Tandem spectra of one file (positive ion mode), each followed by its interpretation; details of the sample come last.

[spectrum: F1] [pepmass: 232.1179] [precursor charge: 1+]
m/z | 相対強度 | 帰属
97.0285 | 11 | C5H5O2+
125.0233 | 100 | C6H5O3+
143.0340 | 34 | C6H7O4+ (C4H11NO lost)
197.0808 | 91 | C10H13O4+ (H2O + NH3 lost)
Interpretation: Likely formula C10H14O5 ([M+NH4]+, ion C10H18NO5+). Estimated probability 1.00. RT 5.3 min.

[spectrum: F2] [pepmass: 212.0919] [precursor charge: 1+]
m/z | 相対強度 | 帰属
112.0393 | 21 | C5H6NO2+
124.0395 | 5 | C6H6NO2+ (C4H8O2 lost)
140.1069 | 8 | C8H14NO+ (C2O3 lost)
152.0702 | 3 | 
166.0864 | 100 | C9H12NO2+ (CH2O2 lost)
194.0812 | 54 | C10H12NO3+ (H2O lost)
212.0917 | 40 | C10H14NO4+ (precursor)
Interpretation: Likely formula C10H13NO4 ([M+H]+, ion C10H14NO4+). Estimated probability 0.94. RT 5.3 min.
Structure candidates for C10H13NO4 [M+H]+, most likely first: 2-(furan-2-carbonylamino)-3-methylbutanoic acid, CC(C)C(NC(=O)c1ccco1)C(=O)O (in silico) 8%; 6-Maleimidocaproic acid, O=C(O)CCCCCN1C(=O)C=CC1=O 5%; none of these 87%

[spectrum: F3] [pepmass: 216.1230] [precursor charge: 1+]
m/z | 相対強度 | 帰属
98.0601 | 100 | C5H8NO+
99.0441 | 15 | C5H7O2+
108.0441 | 3 | 
118.0860 | 4 | 
126.0549 | 63 | C6H8NO2+ (C4H10O2 lost)
144.0655 | 34 | C6H10NO3+ (C4H8O lost)
170.1177 | 7 | C9H16NO2+ (CH2O2 lost)
175.0273 | 3 | 
198.1123 | 4 | C10H16NO3+ (H2O lost)
216.1228 | 42 | C10H18NO4+ (precursor)
Interpretation: The ion is C10H18NO4+. Estimated probability 1.00. RT 5.3 min.

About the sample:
Source: Serratia plymuthica
Mass spectrometer: Q-Exactive
Preparation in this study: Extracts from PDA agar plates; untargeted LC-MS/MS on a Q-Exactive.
Medium: PDA agar
Treatment: monoculture
Data set: Fusarium - Serratia Interaction
Tags: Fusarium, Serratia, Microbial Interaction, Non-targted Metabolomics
